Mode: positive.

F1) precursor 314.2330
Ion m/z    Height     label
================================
60.0812    13         C3H10N+
64.9778    8
81.0703    3
85.0286    100        C4H5O2+
90.9768    8
91.8917    5
123.0806   4          C8H11O+ (C9H21NO3 lost)
135.1171   5          C10H15+ (C7H17NO4 lost)
144.1027   3
145.1017   3
153.1278   3
178.9579   3
199.0570   3
227.1185   3
251.7932   3
255.1134   7
255.1589   6          C14H23O4+ (C3H9N lost)
258.1565   3
267.9417   3
283.1083   3
308.0344   3
314.2330   35         C17H32NO4+ (precursor)
Call: CAR 10:1, C17H31NO4, [M+H]+; acylcarnitine by its class-specific fragments. Elutes at 3.8 min.

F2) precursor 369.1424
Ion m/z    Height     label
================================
54.9543    5
90.9767    6
91.8926    6
96.9218    5
101.0599   30         C5H9O2+
102.0632   6
109.1125   4
166.1394   5
183.1046   5
337.1162   100        C17H18N2NaO4+ (CH4O lost)
338.1193   23
369.1418   12         C18H22N2NaO5+ (precursor)
Call: Ion C18H22N2NaO5+, likely [M+Na]+ of C18H22N2O5; structure open. Another ion of the same compound would help confirm this. Estimated probability 0.92. Elutes at 3.7 min.

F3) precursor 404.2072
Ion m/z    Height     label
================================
69.0339    11         C4H5O+
80.9480    4
85.0285    4
90.9767    4
91.8925    2
93.0699    4          C7H9+
105.0701   100        C8H9+
106.0735   6
111.0443   3
121.0651   47         C8H9O+
122.0685   6
129.0549   8          C6H9O3+
147.0654   7          C6H11O4+
267.1227   4          C14H19O5+ (C8H11NO lost)
325.1877   3
Call: Ion formula C22H30NO6+; adduct and structure open. Estimated probability 1.00. Elutes at 4.4 min.

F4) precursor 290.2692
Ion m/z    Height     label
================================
56.0500    5          C3H6N+
57.0703    4          C4H9+
58.0656    4          C3H8N+
60.0448    1
71.0858    2          C5H11+
74.0603    7          C3H8NO+
85.1013    1
86.0602    1
88.0758    8          C4H10NO+
90.9767    2
118.0864   4          C5H12NO2+ (C11H24O lost)
122.0814   7          C4H12NO3+ (C12H24 lost)
242.2479   34         C15H32NO+ (CH4O2 lost)
243.2517   6
272.2589   2          C16H34NO2+ (H2O lost)
290.2691   100        C16H36NO3+ (precursor)
Call: Ion formula C16H36NO3+; adduct and structure open. Estimated probability 0.99. Elutes at 4.3 min.

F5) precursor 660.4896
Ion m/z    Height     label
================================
55.0548    15         C4H7+
57.0704    29         C4H9+
59.0497    67         C3H7O+
69.0702    8          C5H9+
83.0857    16         C6H11+
87.0444    11         C4H7O2+
87.0806    10         C5H11O+
89.0598    100        C4H9O2+
101.0962   36         C6H13O+
103.0754   23         C5H11O2+
131.1071   19         C7H15O2+
133.0860   11         C6H13O3+
145.1226   31         C8H17O2+
159.1382   25         C9H19O2+
189.1491   8          C10H21O3+
203.1650   15         C11H23O3+
205.0071   6
382.2308   7
458.4997   7
536.4818   7
Call: Ion C32H70NO12+, likely [M+NH4]+ of C32H66O12; structure open. Estimated probability 0.98. Elutes at 4.8 min.

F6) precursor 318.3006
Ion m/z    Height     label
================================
56.0500    5          C3H6N+
57.0704    3          C4H9+
58.0656    6          C3H8N+
71.0858    2          C5H11+
74.0603    8          C3H8NO+
80.9480    2
84.0903    1
85.1012    2          C6H13+
86.0602    2          C4H8NO+
88.0759    8          C4H10NO+
90.9767    2
91.8911    2
118.0864   3          C5H12NO2+
122.0814   7          C4H12NO3+ (C14H28 lost)
127.0519   1
137.1384   1
218.0929   1
269.8821   1
270.2792   31         C17H36NO+ (CH4O2 lost)
271.2824   7
300.2906   2          C18H38NO2+ (H2O lost)
318.3005   100        C18H40NO3+ (precursor)
Call: Ion formula C18H40NO3+; adduct and structure open. Estimated probability 0.98. Elutes at 4.8 min.

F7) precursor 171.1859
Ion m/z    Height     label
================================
72.0811    11         C4H10N+ (C6H13N lost)
86.0966    5          C5H12N+ (C5H11N lost)
88.9527    6
100.1122   100        C6H14N+ (C4H9N lost)
101.1156   6
113.1076   7          C6H13N2+ (C4H10 lost)
128.1436   5          C8H18N+ (C2H5N lost)
142.1469   25
171.1859   10         C10H23N2+ (precursor)
Call: Ion C10H23N2+, likely [M+H]+ of C10H22N2; structure open. Estimated probability 0.88. Elutes at 4.5 min.
Possible structures for C10H22N2 [M+H]+ (probability): N,N,N',N'-tetraethylethene-1,2-diamine, CCN(C=CN(CC)CC)CC 17%; not listed 83%

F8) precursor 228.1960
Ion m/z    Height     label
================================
55.0547    34         C4H7+ (C9H19NO2 lost)
67.0546    41         C5H7+ (C8H19NO2 lost)
69.0702    24         C5H9+ (C8H17NO2 lost)
81.0700    54         C6H9+ (C7H17NO2 lost)
83.0857    53         C6H11+ (C7H15NO2 lost)
90.9768    19
93.0701    12         C7H9+ (C6H17NO2 lost)
95.0856    100        C7H11+ (C6H15NO2 lost)
97.1012    36         C7H13+ (C6H13NO2 lost)
109.1013   70         C8H13+ (C5H13NO2 lost)
111.0807   17         C7H11O+ (C6H15NO lost)
119.0858   27         C9H11+ (C4H15NO2 lost)
133.1014   32         C10H13+ (C3H13NO2 lost)
137.0966   16
147.1173   17         C11H15+ (C2H11NO2 lost)
149.1331   14         C11H17+ (C2H9NO2 lost)
151.1484   13         C11H19+ (C2H7NO2 lost)
175.1483   80         C13H19+ (2 H2O + NH3 lost)
193.1594   36         C13H21O+ (H2O + NH3 lost)
211.1699   12         C13H23O2+ (NH3 lost)
212.0657   24
228.1966   12         C13H26NO2+ (precursor)
Call: Ion formula C13H26NO2+; adduct and structure open. Estimated probability 1.00. Elutes at 4.1 min.

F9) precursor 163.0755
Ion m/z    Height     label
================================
55.0547    7          C4H7+ (C6H4O2 lost)
60.0053    6
89.0599    11
91.8921    10
100.0245   19
105.0337   100        C7H5O+ (C3H6O lost)
106.0370   15
108.0208   6
108.9686   7
118.0862   7
124.9659   6
140.0301   17
163.0755   24         C10H11O2+ (precursor)
Call: Ion formula C10H11O2+; adduct and structure open. Estimated probability 1.00. Elutes at 3.9 min.
Possible structures for C10H10O2 [M+H]+ (probability): Benzoylacetone, CC(=O)CC(=O)c1ccccc1 23%; Allyl benzoate, C=CCOC(=O)c1ccccc1 10%; not listed 67%

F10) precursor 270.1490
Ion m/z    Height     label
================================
66.0935    3
81.0701    4          C6H9+ (C11H11NO2 lost)
82.9452    4
84.9601    4
93.0703    3
95.0858    3
97.0649    4
107.8597   3
135.0035   11
142.1039   3
167.0858   100        C13H11+ (C4H9NO2 lost)
168.0894   13
175.9780   3
188.8392   3
192.1399   4
192.9115   5
200.8365   3
222.2398   4
248.9010   5
254.2483   7
Call: Ion formula C17H20NO2+; adduct and structure open. Estimated probability 0.94. Elutes at 4.4 min.
Possible structures for C17H16O2 [M+NH4]+ (probability): benzhydryl 2-methylprop-2-enoate, C=C(C)C(=O)OC(c1ccccc1)c1ccccc1 17%; benzhydryl cyclopropanecarboxylate, O=C(OC(c1ccccc1)c1ccccc1)C1CC1 5%; (4-phenylphenyl)methyl 2-methylprop-2-enoate, C=C(C)C(=O)OCc1ccc(-c2ccccc2)cc1 5%; benzhydryl (Z)-but-2-enoate, CC=CC(=O)OC(c1ccccc1)c1ccccc1 5%; (4-phenylphenyl)methyl but-2-enoate, CC=CC(=O)OCc1ccc(-c2ccccc2)cc1 4%; not listed 64%

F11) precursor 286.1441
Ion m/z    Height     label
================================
69.0702    3
82.9451    3
84.0809    4          C5H10N+ tetrahydropyridinium (piperidine type)
86.0965    3          C5H12N+ from *N1CCCCC1
90.9767    2
91.8904    2
112.0758   7          C6H10NO+ from *C(=O)N1CCCCC1
135.0444   19         C8H7O2+ (C9H13NO lost)
143.0495   3          C10H7O+ (C7H13NO2 lost)
171.0444   5          C11H7O2+ (C6H13NO lost)
173.0601   3          C11H9O2+ from *C=CC=Cc1ccc2c(c1)OCO2
201.0552   100        C12H9O3+ from *C(=O)C=CC=Cc1ccc2c(c1)OCO2
202.0586   14
286.1440   78         C17H20NO3+ (precursor)
Call: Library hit: Piperine; C17H19NO3; [M+H]+; O=C(C=CC=Cc1ccc2c(c1)OCO2)N1CCCCC1. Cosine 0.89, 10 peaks. Elutes at 4.6 min.

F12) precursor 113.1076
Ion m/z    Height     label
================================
55.0547    3
56.0500    3
58.0656    16         C3H8N+ (C3H5N lost)
68.0499    6          C4H6N+ (C2H7N lost)
69.0451    11         C3H5N2+ (C3H8 lost)
70.0655    85         C4H8N+ (C2H5N lost)
71.0294    54
71.0688    7
72.0811    39         C4H10N+ (C2H3N lost)
72.9374    11
73.0400    3
74.0967    4
79.0545    9
80.0346    10
81.0575    3
85.0762    28         C4H9N2+ (C2H4 lost)
86.0602    5
90.9479    3
91.8913    5
96.0808    100        C6H10N+ (NH3 lost)
97.0842    6
113.1075   56         C6H13N2+ (precursor)
Call: Ion formula C6H13N2+; adduct and structure open. Estimated probability 1.00. Elutes at 4.0 min.

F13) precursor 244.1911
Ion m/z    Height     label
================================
55.0548    3
67.0546    4          C5H7+ (C8H19NO3 lost)
69.0702    3
81.0701    9          C6H9+ (C7H17NO3 lost)
83.0857    9          C6H11+ (C7H15NO3 lost)
93.0699    3
95.0857    9          C7H11+ (C6H15NO3 lost)
97.1013    6          C7H13+ (C6H13NO3 lost)
107.0857   8          C8H11+ (C5H15NO3 lost)
111.0807   3
121.1015   7          C9H13+ (C4H13NO3 lost)
124.1123   3
163.1483   15         C12H19+ (CH7NO3 lost)
173.1328   4          C13H17+ (H9NO3 lost)
180.1750   30         C12H22N+ (CH2O2 + H2O lost)
181.1591   5          C12H21O+ (CH5NO2 lost)
181.1784   4
198.1857   4
208.1701   13         C13H22NO+ (2 H2O lost)
226.1805   100        C13H24NO2+ (H2O lost)
227.1660   3
227.1838   16
Call: Ion C13H26NO3+, likely [M+H]+ of C13H25NO3; structure open. Estimated probability 0.98. Elutes at 3.8 min.
Possible structures for C13H25NO3 [M+H]+ (probability): 13-amino-13-oxotridecanoic acid, NC(=O)CCCCCCCCCCCC(=O)O (in silico) 21%; not listed 79%

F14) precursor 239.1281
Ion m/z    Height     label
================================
57.0341    6          C3H5O+ (C10H14O3 lost)
59.0496    84         C3H7O+ (C10H12O3 lost)
60.0531    3
81.0701    3
84.9600    4
97.1015    4
100.1123   8
105.0337   100        C7H5O+ (C6H14O3 lost)
106.0372   7
109.0652   4
117.0914   5          C6H13O2+ (C7H6O2 lost)
123.0807   5          C8H11O+ (C5H8O3 lost)
126.1282   4
135.0444   6          C8H7O2+ (C5H12O2 lost)
137.0600   4
146.0606   4
147.0682   5
163.0755   94         C10H11O2+ (C3H8O2 lost)
164.0789   11
167.1549   5
181.0504   6          C9H9O4+ (C4H10 lost)
216.9509   5
Call: Ion C13H19O4+, likely [M+H]+ of C13H18O4; structure open. Estimated probability 0.97. Elutes at 3.9 min.
Possible structures for C13H18O4 [M+H]+ (probability): 1-(1-hydroxypropan-2-yloxy)propan-2-yl benzoate, CC(CO)OCC(C)OC(=O)c1ccccc1 5%; 3-(3-hydroxypropoxy)propyl benzoate, O=C(OCCCOCCCO)c1ccccc1 4%; 1-(2-hydroxypropoxy)propan-2-yl benzoate, CC(O)COCC(C)OC(=O)c1ccccc1 3%; not listed 88%

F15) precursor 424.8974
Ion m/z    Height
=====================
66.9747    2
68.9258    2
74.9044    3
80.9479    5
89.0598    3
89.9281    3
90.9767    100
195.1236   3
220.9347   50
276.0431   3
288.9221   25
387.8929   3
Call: No confident match or formula. Elutes at 4.8 min.

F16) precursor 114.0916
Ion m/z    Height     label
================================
55.0184    3
55.0548    14         C4H7+ (C2H5NO lost)
56.0500    2
58.0656    10         C3H8N+ (C3H4O lost)
62.0243    2
68.0499    3
69.0450    4
70.0655    28         C4H8N+ (C2H4O lost)
71.0294    21
72.0282    3
72.0811    100        C4H10N+ (C2H2O lost)
72.9374    3
74.0967    22
80.0346    3
85.0761    12
86.0602    3
86.0840    2
96.0808    25         C6H10N+ (H2O lost)
97.0842    3
98.0965    6
114.0916   34         C6H12NO+ (precursor)
Call: Ion formula C6H12NO+; adduct and structure open. Estimated probability 1.00. Elutes at 4.2 min.

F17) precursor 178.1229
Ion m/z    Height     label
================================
50.0742    4
58.0657    19         C3H8N+ (C8H8O lost)
85.0283    5
88.0218    15
90.8922    4
91.0544    10         C7H7+ (C4H9NO lost)
119.0494   54         C8H7O+ (C3H9N lost)
119.0859   8          C9H11+ (C2H5NO lost)
121.0650   7          C8H9O+ (C3H7N lost)
143.0217   6
143.1549   5
155.9752   12
178.1230   100        C11H16NO+ (precursor)
Call: Ion formula C11H16NO+; adduct and structure open. Estimated probability 1.00. Elutes at 3.5 min.
Possible structures for C11H16NO [M]+ (probability): trimethyl(phenacyl)azanium, C[N+](C)(C)CC(=O)c1ccccc1 25%; (2-formylphenyl)methyl-trimethylazanium, C[N+](C)(C)Cc1ccccc1C=O 11%; trimethyl-(4-methylbenzoyl)azanium, Cc1ccc(C(=O)[N+](C)(C)C)cc1 5%; not listed 59%

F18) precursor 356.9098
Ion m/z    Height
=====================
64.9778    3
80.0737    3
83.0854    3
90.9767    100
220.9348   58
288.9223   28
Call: No annotation. Elutes at 3.7 min.

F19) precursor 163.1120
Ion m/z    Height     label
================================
57.0704    6          C4H9+ (C7H6O lost)
89.0598    6
98.9424    4
100.0245   9
105.0338   17         C7H5O+ (C4H10 lost)
107.0493   100        C7H7O+ (C4H8 lost)
108.0527   6
112.1387   3
118.0351   6
119.0497   3
135.0807   59         C9H11O+ (C2H4 lost)
136.0841   6
150.9257   4
163.1118   31         C11H15O+ (precursor)
Call: Ion formula C11H15O+; adduct and structure open. Estimated probability 1.00. Elutes at 3.9 min.
Possible structures for C11H16O2 [M+H-H2O]+ (probability): 1-(4-ethoxyphenyl)propan-1-ol, CCOc1ccc(C(O)CC)cc1 18%; not listed 82%

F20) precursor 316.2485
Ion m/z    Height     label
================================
60.0812    9          C3H10N+
85.0286    100        C4H5O2+
86.0319    3
90.9767    3
95.0858    3
257.1749   11         C14H25O4+ (C3H9N lost)
316.2484   37         C17H34NO4+ (precursor)
Call: CAR 10:0, C17H33NO4, [M+H]+; acylcarnitine by its class-specific fragments. Branching and the place of the chain on the backbone are not determined. Elutes at 4.0 min.

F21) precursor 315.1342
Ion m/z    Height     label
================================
55.0184    6          C3H3O+
64.9779    8
81.0701    9          C6H9+
85.0650    22         C5H9O+
90.9767    10
126.1281   5
127.0758   8          C7H11O2+ (C10H8N2O2 lost)
146.0603   6          C9H8NO+ (C8H11NO3 lost)
148.8693   5
161.0712   10         C9H9N2O+ (C8H10O3 lost)
186.0916   33         C12H12NO+ (C5H7NO3 lost)
215.1182   10         C13H15N2O+ (C4H4O3 lost)
227.1180   11         C14H15N2O+ (C3H4O3 lost)
243.1130   80         C14H15N2O2+ (C3H4O2 lost)
244.1163   10
246.1127   11         C14H16NO3+ (C3H3NO lost)
269.1289   17         C16H17N2O2+ (CH2O2 lost)
287.1385   23         C16H19N2O3+ (CO lost)
288.1429   7
297.1233   20         C17H17N2O3+ (H2O lost)
298.1267   6
315.1341   100        C17H19N2O4+ (precursor)
Call: Ion formula C17H19N2O4+; adduct and structure open. Estimated probability 0.98. Elutes at 3.7 min.

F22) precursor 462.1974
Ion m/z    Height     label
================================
91.8925    3
165.0720   3
209.1177   100        C12H17O3+
210.1211   9
251.1280   78         C14H19O4+
252.1312   14
269.1387   12         C14H21O5+ (C6H11NO6 lost)
300.2184   3
331.8872   4
367.1372   4
410.6847   3
Call: Ion C20H32NO11+, likely [M+NH4]+ of C20H28O11; structure open. Estimated probability 0.99. Elutes at 4.0 min.

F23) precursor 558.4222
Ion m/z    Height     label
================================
55.0548    9          C4H7+
57.0704    17         C4H9+
59.0107    6
59.0496    100        C3H7O+
87.0806    9          C5H11O+
89.0599    50         C4H9O2+
90.9639    6
90.9770    7
91.8918    15
101.0962   12         C6H13O+
103.0755   30         C5H11O2+
115.1122   14         C7H15O+
120.0245   8
133.0862   17         C6H13O3+
135.1529   7
141.8889   6
145.1227   9          C8H17O2+
147.1019   11         C7H15O3+
148.9616   7
157.9419   8
159.1381   29         C9H19O2+
550.3313   8
Call: Ion C27H60NO10+, likely [M+NH4]+ of C27H56O10; structure open. Estimated probability 0.94. Elutes at 4.6 min.

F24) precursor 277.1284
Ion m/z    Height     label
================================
80.9481    12
105.0184   6          C3H5O4+ (C9H16O3 lost)
115.0390   4          C5H7O3+ (C7H14O4 lost)
129.0184   9          C5H5O4+ (C7H16O3 lost)
133.0498   16         C5H9O4+ (C7H12O3 lost)
157.0497   100        C7H9O4+ (C5H12O3 lost)
158.0530   8
Call: C12H20O7, seen as [M+H]+. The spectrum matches Triethyl citrate, CCOC(=O)CC(O)(CC(=O)OCC)C(=O)OCC (MSI level 2). Elutes at 3.6 min.

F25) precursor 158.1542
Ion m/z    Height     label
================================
55.9349    4
57.0704    9          C4H9+ (C5H11NO lost)
70.0655    12         C4H8N+ (C5H12O lost)
72.0811    48         C4H10N+ (C5H10O lost)
72.9375    3
90.9767    29
97.0078    6
98.0965    23         C6H12N+ (C3H8O lost)
102.0914   38         C5H12NO+ (C4H8 lost)
106.9921   12
111.9685   3
113.1075   11
113.9639   16
114.0914   7          C6H12NO+ (C3H8 lost)
115.1232   6
116.1073   4          C6H14NO+ (C3H6 lost)
125.0027   11
128.9512   6
131.9745   8
135.9459   3
141.1389   9
158.1540   100        C9H20NO+ (precursor)
Call: Ion C9H20NO+, likely [M+H]+ of C9H19NO; structure open. Estimated probability 0.90. Elutes at 4.1 min.
Possible structures for C9H19NO [M+H]+ (probability): N-(2-methylpropyl)pentanamide, CCCCC(=O)NCC(C)C 11%; 3-methyl-N-(2-methylpropyl)butanamide, CC(C)CNC(=O)CC(C)C 8%; N,N-dibutylformamide, CCCCN(C=O)CCCC 4%; not listed 77%

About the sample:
Species: Homo sapiens
Acquired on: Q Exactive
Material: serum
Data set: U19 T1000 Serum Untargeted Metabolomics
